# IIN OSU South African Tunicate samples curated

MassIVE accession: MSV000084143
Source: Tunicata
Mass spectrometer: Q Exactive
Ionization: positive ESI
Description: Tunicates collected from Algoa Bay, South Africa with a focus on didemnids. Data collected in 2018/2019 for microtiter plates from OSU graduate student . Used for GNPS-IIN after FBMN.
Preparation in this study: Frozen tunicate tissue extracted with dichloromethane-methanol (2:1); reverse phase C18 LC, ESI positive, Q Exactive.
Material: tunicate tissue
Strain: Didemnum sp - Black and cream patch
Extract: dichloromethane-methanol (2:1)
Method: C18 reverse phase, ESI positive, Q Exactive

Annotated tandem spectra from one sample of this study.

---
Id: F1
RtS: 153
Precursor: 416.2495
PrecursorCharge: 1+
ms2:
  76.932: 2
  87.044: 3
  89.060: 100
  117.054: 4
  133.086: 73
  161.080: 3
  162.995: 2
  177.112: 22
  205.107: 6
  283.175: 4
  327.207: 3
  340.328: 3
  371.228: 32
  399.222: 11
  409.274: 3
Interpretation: Likely formula C17H34O10 ([M+NH4]+, ion C17H38NO10+). (p = 0.93).
Peak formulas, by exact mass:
- 399.222: C17H35O10+ loss of NH3
- 371.228: C16H35O9+ loss of CH3NO
- 283.175: C12H27O7+
- 205.107: C9H17O5+
- 177.112: C8H17O4+
- 133.086: C6H13O3+
- 89.060: C4H9O2+
Candidates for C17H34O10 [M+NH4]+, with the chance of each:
- 0.20 O=COCCOCCOCCOCCOCCOCCOCCOCCO (in silico)
- 0.80 none of these

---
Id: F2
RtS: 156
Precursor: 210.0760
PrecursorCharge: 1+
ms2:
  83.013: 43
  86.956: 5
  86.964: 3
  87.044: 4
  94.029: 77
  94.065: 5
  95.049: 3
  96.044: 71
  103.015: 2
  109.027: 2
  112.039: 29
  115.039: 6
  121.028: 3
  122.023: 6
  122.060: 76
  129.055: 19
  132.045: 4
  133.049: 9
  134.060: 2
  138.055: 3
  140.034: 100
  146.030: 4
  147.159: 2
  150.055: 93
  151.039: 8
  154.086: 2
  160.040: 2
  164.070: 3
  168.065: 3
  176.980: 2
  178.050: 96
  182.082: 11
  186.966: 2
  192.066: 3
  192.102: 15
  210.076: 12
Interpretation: Likely formula C10H11NO4 ([M+H]+, ion C10H12NO4+). (p = 0.91).
Peak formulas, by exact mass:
- 210.076: C10H12NO4+ (precursor)
- 182.082: C9H12NO3+ loss of CO
- 178.050: C9H8NO3+ loss of CH4O
- 151.039: C8H7O3+ loss of C2H5NO
- 150.055: C8H8NO2+ loss of C2H4O2
- 140.034: C6H6NO3+ loss of C4H6O
- 133.049: C5H9O4+ loss of C5H3N
- 129.055: C6H9O3+ loss of C4H3NO
- 122.060: C7H8NO+ loss of C3H4O3
- 122.023: C6H4NO2+ loss of C4H8O2
- 115.039: C5H7O3+ loss of C5H5NO
- 112.039: C5H6NO2+ loss of C5H6O2
- 96.044: C5H6NO+
- 94.065: C6H8N+
- 94.029: C5H4NO+
- 87.044: C4H7O2+
- 83.013: C4H3O2+

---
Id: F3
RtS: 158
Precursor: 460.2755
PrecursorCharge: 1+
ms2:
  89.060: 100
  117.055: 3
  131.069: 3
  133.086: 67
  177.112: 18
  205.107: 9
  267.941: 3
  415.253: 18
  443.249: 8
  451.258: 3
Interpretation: Likely formula C19H38O11 ([M+NH4]+, ion C19H42NO11+). Class: Carboxylic acids and derivatives. (p = 0.94).
Peak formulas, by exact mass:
- 443.249: C19H39O11+ loss of NH3
- 415.253: C18H39O10+ loss of CH3NO
- 205.107: C9H17O5+
- 177.112: C8H17O4+
- 133.086: C6H13O3+
- 89.060: C4H9O2+
Candidates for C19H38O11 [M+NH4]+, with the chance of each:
- 0.18 O=COCCOCCOCCOCCOCCOCCOCCOCCOCCO (in silico)
- 0.12 O=C(O)CCOCCOCCOCCOCCOCCOCCOCCOCCO
- 0.70 none of these

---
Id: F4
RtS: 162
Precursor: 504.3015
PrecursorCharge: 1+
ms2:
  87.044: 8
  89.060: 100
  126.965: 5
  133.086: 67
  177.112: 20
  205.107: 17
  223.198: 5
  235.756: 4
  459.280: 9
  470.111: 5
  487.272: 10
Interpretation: Likely formula C21H42O12 ([M+NH4]+, ion C21H46NO12+). Class: Carboxylic acids and derivatives. (p = 0.97).
Peak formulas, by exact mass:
- 459.280: C20H43O11+ loss of CH3NO
- 205.107: C9H17O5+
- 177.112: C8H17O4+
- 133.086: C6H13O3+
- 89.060: C4H9O2+
- 87.044: C4H7O2+
Candidates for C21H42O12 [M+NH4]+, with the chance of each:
- 0.15 O=C(O)CCOCCOCCOCCOCCOCCOCCOCCOCCOCCO
- 0.07 COC(=O)COCCOCCOCCOCCOCCOCCOCCOCCOCCO
- 0.78 none of these

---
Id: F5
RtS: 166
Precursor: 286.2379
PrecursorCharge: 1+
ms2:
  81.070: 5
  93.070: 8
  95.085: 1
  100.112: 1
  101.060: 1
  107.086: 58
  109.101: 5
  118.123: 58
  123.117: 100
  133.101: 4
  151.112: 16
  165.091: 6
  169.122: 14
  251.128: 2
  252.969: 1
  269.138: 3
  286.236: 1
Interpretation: Best ion formula, uncertain: C16H32NO3+. (p = 0.70).
Peak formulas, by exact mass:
- 286.236: C16H32NO3+ (precursor)
- 169.122: C10H17O2+
- 151.112: C10H15O+
- 133.101: C10H13+
- 123.117: C9H15+
- 118.123: C6H16NO+
- 109.101: C8H13+
- 107.086: C8H11+
- 93.070: C7H9+
- 81.070: C6H9+

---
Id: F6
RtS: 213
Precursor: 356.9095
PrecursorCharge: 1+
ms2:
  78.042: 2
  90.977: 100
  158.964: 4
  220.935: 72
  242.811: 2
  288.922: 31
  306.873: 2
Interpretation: Unassigned.

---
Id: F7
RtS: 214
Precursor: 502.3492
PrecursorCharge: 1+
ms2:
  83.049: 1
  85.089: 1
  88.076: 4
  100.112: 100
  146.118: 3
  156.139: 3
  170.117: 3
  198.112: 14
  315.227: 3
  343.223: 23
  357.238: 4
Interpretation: Likely formula C25H47N3O7 ([M+H]+, ion C25H48N3O7+). (p = 0.91).
Peak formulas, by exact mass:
- 343.223: C17H31N2O5+
- 198.112: C10H16NO3+
- 100.112: C6H14N+
- 88.076: C4H10NO+

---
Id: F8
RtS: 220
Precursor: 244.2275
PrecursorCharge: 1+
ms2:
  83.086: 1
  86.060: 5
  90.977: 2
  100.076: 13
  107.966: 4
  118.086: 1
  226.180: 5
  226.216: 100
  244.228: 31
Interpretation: Likely formula C14H29NO2 ([M+H]+, ion C14H30NO2+). (p = 0.94).
Peak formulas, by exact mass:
- 244.228: C14H30NO2+ (precursor)
- 226.216: C14H28NO+ loss of H2O
- 100.076: C5H10NO+
- 86.060: C4H8NO+

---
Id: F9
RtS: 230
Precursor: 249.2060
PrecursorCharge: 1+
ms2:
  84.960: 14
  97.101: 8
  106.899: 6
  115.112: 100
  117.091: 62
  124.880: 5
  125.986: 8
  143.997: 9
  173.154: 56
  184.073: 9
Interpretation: Likely formula C13H28O4 ([M+H]+, ion C13H29O4+). Class: Organooxygen compounds. (p = 0.99).
Peak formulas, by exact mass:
- 173.154: C10H21O2+ loss of C3H8O2
- 117.091: C6H13O2+
- 115.112: C7H15O+
- 97.101: C7H13+
Candidates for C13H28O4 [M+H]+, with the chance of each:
- 0.30 Tri(propylene glycol) butyl ether, CCCCOCC(C)OCC(C)OCC(C)O
- 0.08 2-[2-(2-butoxypropoxy)propoxy]propan-1-ol, CCCCOC(C)COC(C)COC(C)CO
- 0.04 1-[1-(2-butoxypropoxy)propan-2-yloxy]propan-2-ol, CCCCOC(C)COCC(C)OCC(C)O
- 0.58 none of these

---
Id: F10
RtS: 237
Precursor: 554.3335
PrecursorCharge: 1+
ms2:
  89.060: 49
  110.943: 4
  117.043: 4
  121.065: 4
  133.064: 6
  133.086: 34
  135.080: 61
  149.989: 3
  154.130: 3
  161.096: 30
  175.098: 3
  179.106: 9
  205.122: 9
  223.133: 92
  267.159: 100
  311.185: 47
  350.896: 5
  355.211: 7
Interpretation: Likely formula C29H44O9 ([M+NH4]+, ion C29H48NO9+). Class: Benzene and substituted derivatives. (p = 0.98).
Peak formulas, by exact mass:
- 355.211: C19H31O6+
- 311.185: C17H27O5+
- 267.159: C15H23O4+
- 223.133: C13H19O3+
- 205.122: C13H17O2+
- 179.106: C11H15O2+
- 161.096: C11H13O+
- 135.080: C9H11O+
- 133.086: C6H13O3+
- 133.064: C9H9O+
- 121.065: C8H9O+
- 89.060: C4H9O2+
Candidates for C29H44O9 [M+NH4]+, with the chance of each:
- 0.16 CC(C)(c1ccc(OCCOCCOCCO)cc1)c1ccc(OCCOCCOCCOCCO)cc1 (in silico)
- 0.06 CC(C)(c1ccc(OCCOCCOCCO)cc1)c1ccc(OCCOCCOCCO)c(CCO)c1
- 0.78 none of these

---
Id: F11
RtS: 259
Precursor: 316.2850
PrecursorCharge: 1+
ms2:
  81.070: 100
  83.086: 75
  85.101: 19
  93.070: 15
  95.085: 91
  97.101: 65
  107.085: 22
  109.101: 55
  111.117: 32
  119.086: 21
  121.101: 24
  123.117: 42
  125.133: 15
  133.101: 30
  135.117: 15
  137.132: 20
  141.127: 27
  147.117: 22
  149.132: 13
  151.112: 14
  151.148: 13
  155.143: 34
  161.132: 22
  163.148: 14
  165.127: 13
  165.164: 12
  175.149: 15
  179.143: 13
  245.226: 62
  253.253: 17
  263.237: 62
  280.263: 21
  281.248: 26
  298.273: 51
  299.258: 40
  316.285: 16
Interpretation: Ion formula C18H38NO3+; adduct and structure open. (p = 1.00).
Peak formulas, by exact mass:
- 316.285: C18H38NO3+ (precursor)
- 299.258: C18H35O3+ loss of NH3
- 298.273: C18H36NO2+ loss of H2O
- 281.248: C18H33O2+ loss of H2O + NH3
- 280.263: C18H34NO+ loss of 2 H2O
- 263.237: C18H31O+ loss of 2 H2O + NH3
- 253.253: C17H33O+ loss of CH5NO2
- 245.226: C18H29+ loss of H9NO3
- 165.164: C12H21+
- 165.127: C11H17O+
- 163.148: C12H19+
- 161.132: C12H17+
- 155.143: C10H19O+
- 151.148: C11H19+
- 151.112: C10H15O+
- 149.132: C11H17+
- 147.117: C11H15+
- 141.127: C9H17O+
- 137.132: C10H17+
- 135.117: C10H15+
- 133.101: C10H13+
- 125.133: C9H17+
- 123.117: C9H15+
- 121.101: C9H13+
- 119.086: C9H11+
- 111.117: C8H15+
- 109.101: C8H13+
- 107.085: C8H11+
- 97.101: C7H13+
- 95.085: C7H11+
- 93.070: C7H9+
- 85.101: C6H13+
- 83.086: C6H11+
- 81.070: C6H9+

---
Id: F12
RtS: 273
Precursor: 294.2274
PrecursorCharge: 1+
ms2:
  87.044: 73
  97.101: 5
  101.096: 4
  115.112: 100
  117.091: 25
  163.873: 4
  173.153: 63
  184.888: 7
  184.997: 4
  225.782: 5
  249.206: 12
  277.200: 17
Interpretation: Likely formula C14H28O5 ([M+NH4]+, ion C14H32NO5+). (p = 0.98).
Peak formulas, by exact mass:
- 277.200: C14H29O5+ loss of NH3
- 249.206: C13H29O4+ loss of CH3NO
- 173.153: C10H21O2+
- 117.091: C6H13O2+
- 115.112: C7H15O+
- 101.096: C6H13O+
- 97.101: C7H13+
- 87.044: C4H7O2+
Candidates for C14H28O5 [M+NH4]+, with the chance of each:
- 0.09 2-[2-(2-butoxypropoxy)propoxy]propyl formate, CCCCOC(C)COC(C)COC(C)COC=O
- 0.07 CCCCOCC(C)OCC(C)OCC(C)OC=O (in silico)
- 0.03 CCCCOCCCOCCCOCCCOC=O (in silico)
- 0.03 2-[2-(2-butan-2-yloxypropoxy)propoxy]propyl formate, CCC(C)OC(C)COC(C)COC(C)COC=O
- 0.78 none of these

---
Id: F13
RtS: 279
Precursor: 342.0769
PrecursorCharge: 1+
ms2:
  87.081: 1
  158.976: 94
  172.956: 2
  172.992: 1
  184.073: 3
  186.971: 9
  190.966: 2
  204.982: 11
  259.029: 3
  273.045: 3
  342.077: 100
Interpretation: Propiconazole, C15H17Cl2N3O2, [M+H]+, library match (level 2). SMILES CCCC1COC(Cn2cncn2)(c2ccc(Cl)cc2Cl)O1. (Benzene and substituted derivatives).
Peak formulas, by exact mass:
- 342.077: C15H18Cl2N3O2+ (precursor)
- 273.045: C13H15Cl2O2+ (piece *CC1(c2ccc(Cl)cc2Cl)OCC(CCC)O1)
- 259.029: C12H13Cl2O2+ (piece *C1(c2ccc(Cl)cc2Cl)OCC(CCC)O1)
- 204.982: C8H7Cl2O2+
- 190.966: C7H5Cl2O2+
- 186.971: C8H5Cl2O+
- 172.992: C8H7Cl2+
- 172.956: C7H3Cl2O+
- 158.976: C7H5Cl2+

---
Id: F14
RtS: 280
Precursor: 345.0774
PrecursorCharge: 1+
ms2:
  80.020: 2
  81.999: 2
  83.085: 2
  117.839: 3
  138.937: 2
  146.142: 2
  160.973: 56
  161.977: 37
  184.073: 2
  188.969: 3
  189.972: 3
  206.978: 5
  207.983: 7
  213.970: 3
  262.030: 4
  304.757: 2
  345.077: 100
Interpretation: Not annotated.

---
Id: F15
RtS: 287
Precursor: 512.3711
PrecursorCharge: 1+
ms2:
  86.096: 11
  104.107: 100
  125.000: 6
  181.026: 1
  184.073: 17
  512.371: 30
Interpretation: Ion formula C25H55NO7P+; adduct and structure open. Class: Glycerophospholipids. (p = 0.99).
Peak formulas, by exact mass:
- 512.371: C25H55NO7P+ (precursor)
- 184.073: C5H15NO4P+
- 125.000: C2H6O4P+
- 104.107: C5H14NO+
- 86.096: C5H12N+

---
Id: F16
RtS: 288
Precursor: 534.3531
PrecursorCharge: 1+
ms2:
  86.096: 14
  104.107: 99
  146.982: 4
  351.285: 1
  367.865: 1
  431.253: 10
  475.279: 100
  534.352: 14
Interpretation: Likely formula C25H54NO7P ([M+Na]+, ion C25H54NNaO7P+). Class: Glycerophospholipids. (p = 0.99).
Peak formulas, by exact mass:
- 534.352: C25H54NNaO7P+ (precursor)
- 475.279: C22H45NaO7P+ loss of C3H9N
- 431.253: C20H41NaO6P+
- 104.107: C5H14NO+
- 86.096: C5H12N+
Candidates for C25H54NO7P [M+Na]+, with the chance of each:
- 0.30 1-O-(2-methoxyhexadecyl)-glycerol-3-phosphocholine, CCCCCCCCCCCCCCC(COCC(O)COP(=O)([O-])OCC[N+](C)(C)C)OC
- 0.06 CCCCCCCCCCCCCCCC(C)(O)OCC(O)COP(=O)([O-])OCC[N+](C)(C)C
- 0.06 CCCCCCCCCCCCCCC(O)COCC(COP(=O)([O-])OCC[N+](C)(C)C)OC
- 0.58 none of these

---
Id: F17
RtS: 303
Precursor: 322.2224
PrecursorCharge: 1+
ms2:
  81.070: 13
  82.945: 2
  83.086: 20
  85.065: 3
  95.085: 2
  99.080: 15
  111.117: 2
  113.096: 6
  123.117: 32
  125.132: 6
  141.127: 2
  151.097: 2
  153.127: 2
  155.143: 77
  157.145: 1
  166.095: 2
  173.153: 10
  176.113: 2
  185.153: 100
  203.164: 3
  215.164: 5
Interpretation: Likely formula C15H28O6 ([M+NH4]+, ion C15H32NO6+). (p = 0.98).
Peak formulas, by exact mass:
- 215.164: C12H23O3+
- 185.153: C11H21O2+
- 173.153: C10H21O2+
- 155.143: C10H19O+
- 125.132: C9H17+
- 123.117: C9H15+
- 113.096: C7H13O+
- 99.080: C6H11O+
- 83.086: C6H11+
- 81.070: C6H9+
Candidates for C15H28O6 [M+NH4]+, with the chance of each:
- 0.16 9-(acetyloxymethoxy)nonoxymethyl acetate, CC(=O)OCOCCCCCCCCCOCOC(C)=O
- 0.84 none of these

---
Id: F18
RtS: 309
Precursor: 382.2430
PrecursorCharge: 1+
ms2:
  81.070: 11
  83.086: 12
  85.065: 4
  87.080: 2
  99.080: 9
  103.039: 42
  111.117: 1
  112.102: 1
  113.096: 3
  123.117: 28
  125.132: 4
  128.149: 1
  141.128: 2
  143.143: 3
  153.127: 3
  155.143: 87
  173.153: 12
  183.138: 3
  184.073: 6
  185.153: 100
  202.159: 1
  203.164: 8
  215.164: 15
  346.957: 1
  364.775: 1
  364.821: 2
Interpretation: Likely formula C17H32O8 ([M+NH4]+, ion C17H36NO8+). (p = 0.96).
Peak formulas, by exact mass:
- 215.164: C12H23O3+
- 203.164: C11H23O3+
- 185.153: C11H21O2+
- 173.153: C10H21O2+
- 155.143: C10H19O+
- 125.132: C9H17+
- 123.117: C9H15+
- 103.039: C4H7O3+
- 99.080: C6H11O+
- 83.086: C6H11+
- 81.070: C6H9+
